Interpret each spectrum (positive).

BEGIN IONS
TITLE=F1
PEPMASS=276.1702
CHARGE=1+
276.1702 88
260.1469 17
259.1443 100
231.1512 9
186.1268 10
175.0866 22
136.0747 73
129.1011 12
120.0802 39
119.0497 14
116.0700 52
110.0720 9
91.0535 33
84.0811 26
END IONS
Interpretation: The ion is C15H22N3O2+. Retention 38 s.
Peak assignments: 84.0811 C5H10N+; 91.0535 C7H7+; 116.0700 C5H10NO2+; 119.0497 C8H7O+; 136.0747 C8H10NO+; 175.0866 C10H11N2O+; 186.1268 C13H16N+ (loss of C2H6N2O2); 259.1443 C15H19N2O2+ (loss of NH3); 276.1702 precursor
Chance of each structure for C15H21N3O2 [M+H]+: 3-(4-aminobutyl)-6-benzylpiperazine-2,5-dione, NCCCCC1NC(=O)C(Cc2ccccc2)NC1=O 0.22; CC(C)C1(C)N=C(C(N)Cc2ccc(O)cc2)NC1=O 0.06; other 0.72

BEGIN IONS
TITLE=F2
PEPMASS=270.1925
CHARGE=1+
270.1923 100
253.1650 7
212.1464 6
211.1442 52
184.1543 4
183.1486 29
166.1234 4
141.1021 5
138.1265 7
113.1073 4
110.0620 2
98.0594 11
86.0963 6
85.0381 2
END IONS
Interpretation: C12H24N5O2+; most likely C12H23N5O2 as [M+H]+. No structure assigned. Retention 41 s.
Peak assignments: 86.0963 C5H12N+; 98.0594 C5H8NO+; 113.1073 C6H13N2+; 138.1265 C9H16N+; 141.1021 C7H13N2O+; 166.1234 C10H16NO+; 183.1486 C10H19N2O+ (loss of C2H5N3O); 211.1442 C11H19N2O2+ (loss of CH5N3); 253.1650 C12H21N4O2+ (loss of NH3); 270.1923 precursor
Chance of each structure for C12H23N5O2 [M+H]+: cyclo(L-Leu-Arg), CC(C)CC1NC(=O)C(CCCNC(=N)N)NC1=O 0.44; CCC(C)C1NC(=O)C(CCCNC(=N)N)NC1=O (in silico) 0.07; other 0.49

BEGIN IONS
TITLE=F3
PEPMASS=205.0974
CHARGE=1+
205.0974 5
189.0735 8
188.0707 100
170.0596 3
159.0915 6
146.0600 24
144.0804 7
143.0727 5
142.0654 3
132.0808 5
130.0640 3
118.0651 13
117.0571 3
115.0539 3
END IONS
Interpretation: Level 2: Tryptophan | C11H12N2O2 | [M+H]+ | NC(Cc1c[nH]c2ccccc12)C(=O)O The spectrum does not separate it from O=C(O)CNCc1c[nH]c2ccccc12. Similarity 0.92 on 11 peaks. Retention 44 s.
Peak assignments: 115.0539 C9H7+ (loss of C2H6N2O2); 118.0651 C8H8N+ (loss of C3H5NO2); 130.0640 C9H8N+ (loss of C2H5NO2); 132.0808 C9H10N+ (loss of C2H3NO2); 142.0654 C10H8N+ (loss of CH5NO2); 144.0804 C10H10N+ (loss of CH3NO2); 146.0600 C9H8NO+ (loss of C2H5NO); 159.0915 C10H11N2+ (loss of CH2O2); 170.0596 C11H8NO+ (loss of H2O + NH3); 188.0707 C11H10NO2+ (loss of NH3); 205.0974 precursor

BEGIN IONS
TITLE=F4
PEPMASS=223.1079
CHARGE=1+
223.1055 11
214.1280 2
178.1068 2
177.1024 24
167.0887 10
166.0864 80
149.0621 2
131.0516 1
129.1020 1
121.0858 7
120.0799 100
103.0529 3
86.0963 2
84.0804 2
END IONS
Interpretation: C11H14N2O3, seen as [M+H]+. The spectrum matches Glycyl-L-phenylalanine, NCC(=O)NC(Cc1ccccc1)C(=O)O (MSI level 2). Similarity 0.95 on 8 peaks. Retention 44 s.
Peak assignments: 103.0529 C8H7+; 166.0864 C9H12NO2+ (*NC(Cc1ccccc1)C(=O)O); 177.1024 C10H13N2O+ (loss of CH2O2); 223.1055 precursor

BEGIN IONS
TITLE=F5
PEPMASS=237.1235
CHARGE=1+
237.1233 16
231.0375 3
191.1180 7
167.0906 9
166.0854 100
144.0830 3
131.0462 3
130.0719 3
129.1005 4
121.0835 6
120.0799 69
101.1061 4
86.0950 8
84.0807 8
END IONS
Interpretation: C12H17N2O3+; most likely C12H16N2O3 as [M+H]+. No structure assigned. Likely class: Carboxylic acids and derivatives. Retention 47 s.
Peak assignments: 84.0807 C5H10N+; 86.0950 C5H12N+; 166.0854 C9H12NO2+ (loss of C3H5NO); 191.1180 C11H15N2O+ (loss of CH2O2); 237.1233 precursor
Chance of each structure for C12H16N2O3 [M+H]+: Ala-phe, CC(N)C(=O)NC(Cc1ccccc1)C(=O)O 0.29; other 0.71

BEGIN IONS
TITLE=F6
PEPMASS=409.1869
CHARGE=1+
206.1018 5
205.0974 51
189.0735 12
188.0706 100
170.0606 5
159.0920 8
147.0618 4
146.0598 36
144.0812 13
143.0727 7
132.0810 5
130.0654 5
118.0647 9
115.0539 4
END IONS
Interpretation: The ion is C22H25N4O4+. Retention 47 s.
Peak assignments: 118.0647 C8H8N+; 130.0654 C9H8N+; 132.0810 C9H10N+; 144.0812 C10H10N+; 146.0598 C9H8NO+; 159.0920 C10H11N2+; 170.0606 C11H8NO+; 188.0706 C11H10NO2+; 205.0974 C11H13N2O2+

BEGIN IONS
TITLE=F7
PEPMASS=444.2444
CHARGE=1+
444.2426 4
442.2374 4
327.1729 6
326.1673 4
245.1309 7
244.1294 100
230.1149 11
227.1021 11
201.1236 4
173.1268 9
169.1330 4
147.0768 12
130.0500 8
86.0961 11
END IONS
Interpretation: C19H34N5O7+; most likely C19H33N5O7 as [M+H]+. No structure assigned. Retention 52 s.
Peak assignments: 86.0961 C5H12N+; 130.0500 C5H8NO3+; 147.0768 C5H11N2O3+; 227.1021 C10H15N2O4+; 244.1294 C10H18N3O4+; 326.1673 C10H24N5O7+
Chance of each structure for C19H33N5O7 [M+H]+: CCC(C)C(NC(=O)C(N)CO)C(=O)N1CCCC1C(=O)NC(CCC(N)=O)C(=O)O (in silico) 0.13; CC(C)CC(NC(=O)C(N)CO)C(=O)N1CCCC1C(=O)NC(CCC(N)=O)C(=O)O (in silico) 0.06; other 0.81

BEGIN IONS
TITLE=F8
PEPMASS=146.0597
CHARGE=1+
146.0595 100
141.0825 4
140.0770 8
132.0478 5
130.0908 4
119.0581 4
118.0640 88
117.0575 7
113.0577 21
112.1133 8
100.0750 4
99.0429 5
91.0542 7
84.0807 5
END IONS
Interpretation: The ion is C9H8NO+. Retention 52 s.
Peak assignments: 91.0542 C7H7+ (loss of C2HNO); 118.0640 C8H8N+ (loss of CO); 146.0595 precursor

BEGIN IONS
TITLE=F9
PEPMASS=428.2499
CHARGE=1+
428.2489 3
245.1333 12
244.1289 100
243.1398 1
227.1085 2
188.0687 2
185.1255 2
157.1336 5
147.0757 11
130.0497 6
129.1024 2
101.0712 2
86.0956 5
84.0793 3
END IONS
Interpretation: C19H34N5O6+; most likely C19H33N5O6 as [M+H]+. No structure assigned. Retention 53 s.
Peak assignments: 86.0956 C5H12N+; 130.0497 C5H8NO3+; 147.0757 C5H11N2O3+; 157.1336 C8H17N2O+; 244.1289 C10H18N3O4+; 428.2489 precursor
Chance of each structure for C19H33N5O6 [M+H]+: CCC(C)C(NC(=O)C(C)N)C(=O)N1CCCC1C(=O)NC(CCC(N)=O)C(=O)O (in silico) 0.14; CC(C)CC(NC(=O)C(C)N)C(=O)N1CCCC1C(=O)NC(CCC(N)=O)C(=O)O (in silico) 0.09; other 0.77

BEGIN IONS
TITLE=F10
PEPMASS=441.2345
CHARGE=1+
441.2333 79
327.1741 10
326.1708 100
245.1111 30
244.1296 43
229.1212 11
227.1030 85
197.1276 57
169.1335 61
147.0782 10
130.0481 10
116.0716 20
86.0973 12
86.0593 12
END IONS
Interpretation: C20H33N4O7+; most likely C20H32N4O7 as [M+H]+. No structure assigned. Retention 56 s.
Peak assignments: 86.0593 C4H8NO+; 86.0973 C5H12N+; 169.1335 C9H17N2O+; 197.1276 C10H17N2O2+; 227.1030 C10H15N2O4+; 229.1212 C15H17O2+; 244.1296 C10H18N3O4+; 245.1111 C10H17N2O5+; 326.1708 C15H24N3O5+; 441.2333 precursor

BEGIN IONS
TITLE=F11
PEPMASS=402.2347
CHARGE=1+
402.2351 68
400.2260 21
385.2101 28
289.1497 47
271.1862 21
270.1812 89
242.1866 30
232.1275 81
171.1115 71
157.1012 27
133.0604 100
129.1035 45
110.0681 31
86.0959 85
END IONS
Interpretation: C17H32N5O6+; most likely C17H31N5O6 as [M+H]+. No structure assigned. Likely class: Polypeptides. Retention 58 s.
Peak assignments: 86.0959 C5H12N+; 133.0604 C4H9N2O3+; 157.1012 C12H13+; 171.1115 C8H15N2O2+; 232.1275 C9H18N3O4+; 242.1866 C12H24N3O2+; 270.1812 C13H24N3O3+; 289.1497 C11H21N4O5+; 385.2101 C17H29N4O6+ (loss of NH3); 402.2351 precursor
Chance of each structure for C17H31N5O6 [M+H]+: CCC(C)C(N)C(=O)NCC(=O)NC(C(=O)NC(CC(N)=O)C(=O)O)C(C)C (in silico) 0.07; CC(C)CC(N)C(=O)NCC(=O)NC(C(=O)NC(CC(N)=O)C(=O)O)C(C)C (in silico) 0.05; other 0.88

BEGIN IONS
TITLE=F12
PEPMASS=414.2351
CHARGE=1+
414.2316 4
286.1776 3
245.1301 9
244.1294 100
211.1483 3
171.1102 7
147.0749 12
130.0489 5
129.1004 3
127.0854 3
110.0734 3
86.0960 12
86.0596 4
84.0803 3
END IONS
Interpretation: C18H32N5O6+; most likely C18H31N5O6 as [M+H]+. No structure assigned. Retention 60 s.
Peak assignments: 86.0960 C5H12N+; 130.0489 C5H8NO3+; 244.1294 C10H18N3O4+; 414.2316 precursor
Chance of each structure for C18H31N5O6 [M+H]+: CCC(C)C(NC(=O)CN)C(=O)N1CCCC1C(=O)NC(CCC(N)=O)C(=O)O (in silico) 0.11; CC(C)CC(NC(=O)CN)C(=O)N1CCCC1C(=O)NC(CCC(N)=O)C(=O)O (in silico) 0.05; other 0.84

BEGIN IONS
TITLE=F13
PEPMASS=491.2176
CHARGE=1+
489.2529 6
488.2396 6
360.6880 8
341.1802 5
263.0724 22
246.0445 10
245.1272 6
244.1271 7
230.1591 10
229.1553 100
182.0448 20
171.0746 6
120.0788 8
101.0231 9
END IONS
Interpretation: C20H35N4O8S+; most likely C20H34N4O8S as [M+H]+. No structure assigned. Retention 83 s.
Peak assignments: 101.0231 C4H5O3+; 171.0746 C7H11N2O3+; 182.0448 C8H8NO4+; 229.1553 C11H21N2O3+; 245.1272 C14H17N2O2+; 263.0724 C14H15O3S+

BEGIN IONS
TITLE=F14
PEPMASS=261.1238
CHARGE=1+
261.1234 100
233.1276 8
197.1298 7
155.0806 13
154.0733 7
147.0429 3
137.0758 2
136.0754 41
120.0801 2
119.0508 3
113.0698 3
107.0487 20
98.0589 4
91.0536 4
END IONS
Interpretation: Tentative: cyclo(tyrosyl-prolyl) (C14H16N2O3, [M+H]+), c1cc(CC2N=C(O)C3CCCN3C2=O)ccc1O, or a close isomer. Retention 84 s.
Peak assignments: 91.0536 C7H7+; 98.0589 C5H8NO+; 107.0487 C7H7O+; 113.0698 C5H9N2O+; 136.0754 C8H10NO+; 147.0429 C9H7O2+; 154.0733 C7H10N2O2+•; 155.0806 C7H11N2O2+; 233.1276 C13H17N2O2+ (loss of CO); 261.1234 precursor

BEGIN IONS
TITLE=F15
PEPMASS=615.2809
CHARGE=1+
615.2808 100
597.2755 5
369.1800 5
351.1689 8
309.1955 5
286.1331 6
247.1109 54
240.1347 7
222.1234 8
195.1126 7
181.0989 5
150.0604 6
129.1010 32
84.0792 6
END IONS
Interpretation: C26H43N6O9S+; most likely C26H42N6O9S as [M+H]+. No structure assigned. Likely class: Polypeptides. Retention 87 s.
Peak assignments: 195.1126 C10H15N2O2+; 222.1234 C11H16N3O2+; 240.1347 C11H18N3O3+; 351.1689 C13H27N4O5S+; 615.2808 precursor
Chance of each structure for C26H42N6O9S [M+H]+: CSCCC(NC(=O)C1CCCN1C(=O)C(CCC(=O)O)NC(=O)C(CCCCN)NC(=O)C1CCC(=O)N1)C(=O)O (in silico) 0.23; other 0.77

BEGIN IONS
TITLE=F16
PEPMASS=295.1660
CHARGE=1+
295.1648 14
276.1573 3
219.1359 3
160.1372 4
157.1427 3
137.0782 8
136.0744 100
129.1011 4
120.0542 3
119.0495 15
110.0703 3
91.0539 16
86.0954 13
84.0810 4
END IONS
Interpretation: H-Tyr-Leu-OH, CC(C)CC(NC(=O)C(N)Cc1ccc(O)cc1)C(=O)O or a close isomer (C15H22N2O4, [M+H]+). Likely class: Carboxylic acids and derivatives. Retention 92 s.
Peak assignments: 84.0810 C5H10N+; 86.0954 C5H12N+; 91.0539 C7H7+; 119.0495 C8H7O+; 136.0744 C8H10NO+; 295.1648 precursor
Chance of each structure for C15H22N2O4 [M+H]+: H-Tyr-Leu-OH, CC(C)CC(NC(=O)C(N)Cc1ccc(O)cc1)C(=O)O 0.38; H-Tyr-Ile-OH, CCC(C)C(NC(=O)C(N)Cc1ccc(O)cc1)C(=O)O 0.09; other 0.53

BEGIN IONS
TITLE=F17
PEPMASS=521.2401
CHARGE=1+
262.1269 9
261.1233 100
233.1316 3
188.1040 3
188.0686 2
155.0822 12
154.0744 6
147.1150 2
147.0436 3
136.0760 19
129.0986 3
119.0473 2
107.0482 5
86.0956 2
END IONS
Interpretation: The ion is C28H33N4O6+. Retention 92 s.
Peak assignments: 107.0482 C7H7O+; 136.0760 C8H10NO+; 155.0822 C7H11N2O2+; 261.1233 C14H17N2O3+

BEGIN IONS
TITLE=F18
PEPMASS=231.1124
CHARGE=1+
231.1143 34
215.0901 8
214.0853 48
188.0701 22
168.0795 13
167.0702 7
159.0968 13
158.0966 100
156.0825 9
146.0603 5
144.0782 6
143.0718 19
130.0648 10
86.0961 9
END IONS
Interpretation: Formula C13H14N2O2, ion [M+H]+. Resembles Tetrahydroharman-3-carboxylic acid (CC1NC(C(=O)O)Cc2c1[nH]c1ccccc21) but not peak for peak; possibly an isomer. Retention 95 s.
Peak assignments: 130.0648 C9H8N+; 143.0718 C10H9N+•; 146.0603 C9H8NO+ (loss of C4H7NO); 158.0966 C11H12N+ (loss of C2H3NO2); 168.0795 C12H10N+ (loss of CH5NO2); 188.0701 C11H10NO2+ (loss of C2H5N); 214.0853 C13H12NO2+ (loss of NH3); 231.1143 precursor

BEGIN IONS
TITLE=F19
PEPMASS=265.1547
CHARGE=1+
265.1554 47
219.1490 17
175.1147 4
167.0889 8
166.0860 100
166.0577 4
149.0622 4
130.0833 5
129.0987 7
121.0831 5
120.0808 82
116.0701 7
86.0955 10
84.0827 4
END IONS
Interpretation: C14H21N2O3+; most likely C14H20N2O3 as [M+H]+. No structure assigned. Retention 97 s.
Peak assignments: 86.0955 C5H12N+; 116.0701 C5H10NO2+; 166.0860 C9H12NO2+ (loss of C5H9NO); 219.1490 C13H19N2O+ (loss of CH2O2); 265.1554 precursor
Chance of each structure for C14H20N2O3 [M+H]+: Valylphenylalanine, CC(C)C(N)C(=O)NC(Cc1ccccc1)C(=O)O 0.30; other 0.70

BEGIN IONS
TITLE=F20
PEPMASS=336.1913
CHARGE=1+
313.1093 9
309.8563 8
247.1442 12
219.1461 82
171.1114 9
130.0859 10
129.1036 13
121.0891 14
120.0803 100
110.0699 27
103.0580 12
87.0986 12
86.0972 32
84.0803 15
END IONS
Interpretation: C17H26N3O4+; most likely C17H25N3O4 as [M+H]+. No structure assigned. Retention 103 s.
Peak assignments: 84.0803 C5H10N+; 86.0972 C5H12N+; 110.0699 C5H8N3+; 121.0891 C8H11N+•; 130.0859 C6H12NO2+; 171.1114 C8H15N2O2+; 247.1442 C14H19N2O2+ (loss of C3H7NO2)

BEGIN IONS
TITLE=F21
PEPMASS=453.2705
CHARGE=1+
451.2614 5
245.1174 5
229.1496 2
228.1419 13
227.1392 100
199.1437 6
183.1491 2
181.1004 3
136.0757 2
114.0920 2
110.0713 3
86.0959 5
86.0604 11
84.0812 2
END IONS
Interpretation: The ion is C22H37N4O6+. Retention 111 s.
Peak assignments: 86.0604 C4H8NO+; 86.0959 C5H12N+; 199.1437 C10H19N2O2+; 227.1392 C11H19N2O3+; 245.1174 C15H17O3+

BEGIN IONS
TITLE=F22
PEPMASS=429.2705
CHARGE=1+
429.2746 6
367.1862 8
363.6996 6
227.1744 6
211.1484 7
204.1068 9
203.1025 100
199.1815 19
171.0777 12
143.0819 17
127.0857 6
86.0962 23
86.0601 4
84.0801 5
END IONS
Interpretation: C20H37N4O6+; most likely C20H36N4O6 as [M+H]+. No structure assigned. Retention 111 s.
Peak assignments: 84.0801 C5H10N+; 86.0601 C4H8NO+; 86.0962 C5H12N+; 127.0857 C6H11N2O+; 143.0819 C6H11N2O2+; 171.0777 C10H9N3+•; 199.1815 C11H23N2O+; 203.1025 C8H15N2O4+; 211.1484 C16H19+; 227.1744 C12H23N2O2+; 429.2746 precursor

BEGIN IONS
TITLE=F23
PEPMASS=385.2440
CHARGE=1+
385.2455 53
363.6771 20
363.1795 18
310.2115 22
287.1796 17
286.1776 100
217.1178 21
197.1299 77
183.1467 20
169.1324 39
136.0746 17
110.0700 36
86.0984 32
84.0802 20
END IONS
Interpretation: C18H33N4O5+; most likely C18H32N4O5 as [M+H]+. No structure assigned. Retention 116 s.
Peak assignments: 84.0802 C5H10N+; 110.0700 C5H8N3+; 136.0746 C8H10NO+; 169.1324 C9H17N2O+; 217.1178 C9H17N2O4+; 310.2115 C16H28N3O3+ (loss of C2H5NO2); 385.2455 precursor
Chance of each structure for C18H32N4O5 [M+H]+: CC(C)CC(NC(=O)C1CCCN1C(=O)C(N)C(C)C)C(=O)NCC(=O)O (in silico) 0.15; CCC(C)C(NC(=O)C1CCCN1C(=O)C(N)C(C)C)C(=O)NCC(=O)O (in silico) 0.04; other 0.81

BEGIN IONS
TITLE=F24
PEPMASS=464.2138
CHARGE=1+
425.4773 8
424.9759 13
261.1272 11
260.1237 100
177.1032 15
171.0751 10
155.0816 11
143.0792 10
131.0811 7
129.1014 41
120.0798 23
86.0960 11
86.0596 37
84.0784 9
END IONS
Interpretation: C21H30N5O7+; most likely C21H29N5O7 as [M+H]+. No structure assigned. Likely class: Carboxylic acids and derivatives. Retention 125 s.
Peak assignments: 86.0596 C4H8NO+; 86.0960 C5H12N+; 131.0811 C5H11N2O2+; 155.0816 C7H11N2O2+; 171.0751 C7H11N2O3+; 260.1237 C10H18N3O5+
Chance of each structure for C21H29N5O7 [M+H]+: CC(NC(=O)CNC(=O)C1CC(O)CN1C(=O)C(Cc1ccccc1)NC(=O)CN)C(=O)O (in silico) 0.18; other 0.82

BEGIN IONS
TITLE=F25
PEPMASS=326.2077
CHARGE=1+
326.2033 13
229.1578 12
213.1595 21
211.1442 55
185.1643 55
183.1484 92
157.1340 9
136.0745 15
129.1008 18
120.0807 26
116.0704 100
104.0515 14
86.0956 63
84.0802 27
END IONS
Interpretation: C16H28N3O4+; most likely C16H27N3O4 as [M+H]+. No structure assigned. Retention 125 s.
Peak assignments: 84.0802 C5H10N+; 86.0956 C5H12N+; 116.0704 C5H10NO2+; 136.0745 C8H10NO+; 157.1340 C8H17N2O+; 183.1484 C10H19N2O+; 185.1643 C10H21N2O+; 211.1442 C11H19N2O2+; 213.1595 C11H21N2O2+; 229.1578 C14H19N3+•; 326.2033 precursor
Chance of each structure for C16H27N3O4 [M+H]+: Pro-Ile-Pro, CCC(C)C(NC(=O)C1CCCN1)C(=O)N1CCCC1C(=O)O 0.22; Pro-Leu-Pro, CC(C)CC(NC(=O)C1CCCN1)C(=O)N1CCCC1C(=O)O 0.11; Ile-Pro-Pro, CCC(C)C(N)C(=O)N1CCCC1C(=O)N1CCCC1C(=O)O 0.07; other 0.60

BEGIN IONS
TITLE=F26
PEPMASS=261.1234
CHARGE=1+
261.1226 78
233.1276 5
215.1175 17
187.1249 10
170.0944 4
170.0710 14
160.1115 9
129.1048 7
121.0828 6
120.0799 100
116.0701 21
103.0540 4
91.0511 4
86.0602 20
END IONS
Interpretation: The ion is C14H17N2O3+. Retention 136 s.
Peak assignments: 86.0602 C4H8NO+; 103.0540 C8H7+; 116.0701 C5H10NO2+; 160.1115 C11H14N+; 170.0710 C12H10O+•; 215.1175 C13H15N2O+ (loss of CH2O2); 233.1276 C13H17N2O2+ (loss of CO); 261.1226 precursor

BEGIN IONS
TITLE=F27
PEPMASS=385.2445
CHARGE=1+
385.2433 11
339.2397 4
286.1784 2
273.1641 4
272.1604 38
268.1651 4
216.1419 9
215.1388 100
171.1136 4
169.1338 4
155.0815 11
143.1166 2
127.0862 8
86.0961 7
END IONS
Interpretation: C18H33N4O5+; most likely C18H32N4O5 as [M+H]+. No structure assigned. Retention 141 s.
Peak assignments: 86.0961 C5H12N+; 127.0862 C6H11N2O+; 155.0815 C7H11N2O2+; 169.1338 C9H17N2O+; 215.1388 C10H19N2O3+; 272.1604 C12H22N3O4+; 385.2433 precursor
Chance of each structure for C18H32N4O5 [M+H]+: CCC(C)C(N)C(=O)NCC(=O)N1CCCC1C(=O)NC(C(=O)O)C(C)C (in silico) 0.11; CC(C)CC(N)C(=O)NCC(=O)N1CCCC1C(=O)NC(C(=O)O)C(C)C (in silico) 0.11; other 0.78

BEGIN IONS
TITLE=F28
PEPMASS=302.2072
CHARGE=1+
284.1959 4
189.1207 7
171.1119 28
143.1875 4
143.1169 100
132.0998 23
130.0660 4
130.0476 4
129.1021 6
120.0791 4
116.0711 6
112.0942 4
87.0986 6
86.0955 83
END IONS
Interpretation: C14H28N3O4+; most likely C14H27N3O4 as [M+H]+. No structure assigned. Retention 145 s.
Peak assignments: 86.0955 C5H12N+; 116.0711 C5H10NO2+; 143.1169 C7H15N2O+; 171.1119 C8H15N2O2+
Chance of each structure for C14H27N3O4 [M+H]+: Gly-Ile-Ile, CCC(C)C(NC(=O)C(NC(=O)CN)C(C)CC)C(=O)O 0.17; Gly-Leu-Ile, CCC(C)C(NC(=O)C(CC(C)C)NC(=O)CN)C(=O)O 0.05; Gly-Ile-Leu, CCC(C)C(NC(=O)CN)C(=O)NC(CC(C)C)C(=O)O 0.04; other 0.74

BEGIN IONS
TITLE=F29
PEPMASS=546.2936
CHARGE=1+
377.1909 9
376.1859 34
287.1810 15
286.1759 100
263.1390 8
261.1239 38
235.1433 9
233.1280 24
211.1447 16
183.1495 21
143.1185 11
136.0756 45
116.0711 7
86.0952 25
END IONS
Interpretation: C27H40N5O7+; most likely C27H39N5O7 as [M+H]+. No structure assigned. Retention 145 s.
Peak assignments: 86.0952 C5H12N+; 116.0711 C5H10NO2+; 136.0756 C8H10NO+; 143.1185 C7H15N2O+; 183.1495 C10H19N2O+; 211.1447 C11H19N2O2+; 233.1280 C13H17N2O2+; 235.1433 C13H19N2O2+; 261.1239 C14H17N2O3+; 263.1390 C14H19N2O3+; 286.1759 C13H24N3O4+; 376.1859 C19H26N3O5+

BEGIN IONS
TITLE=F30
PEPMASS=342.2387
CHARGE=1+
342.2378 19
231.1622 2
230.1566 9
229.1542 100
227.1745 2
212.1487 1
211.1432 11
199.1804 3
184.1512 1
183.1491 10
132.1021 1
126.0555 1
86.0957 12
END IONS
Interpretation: [M+H]+, C17H31N3O4, CCC(C)C(N)C(=O)N1CCCC1C(=O)NC(C(=O)O)C(C)CC, diprotin A [level 2] Stereochemistry is not determined. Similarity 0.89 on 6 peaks. Retention 146 s.
Peak assignments: 86.0957 C5H12N+; 126.0555 C6H8NO2+; 132.1021 C6H14NO2+; 183.1491 C10H19N2O+; 211.1432 C11H19N2O2+; 229.1542 C11H21N2O3+; 342.2378 precursor

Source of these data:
Organism listed for the study: Homo sapiens
Instrument: maXis
Material: culture supernatant
Method: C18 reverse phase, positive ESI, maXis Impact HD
Setting: aerobic
Extract: SPE, 100% methanol elution
Medium: reinforced clostridial medium
Strain: Acinetobacter radioresistens SK82
Data set: HMP cultures full set
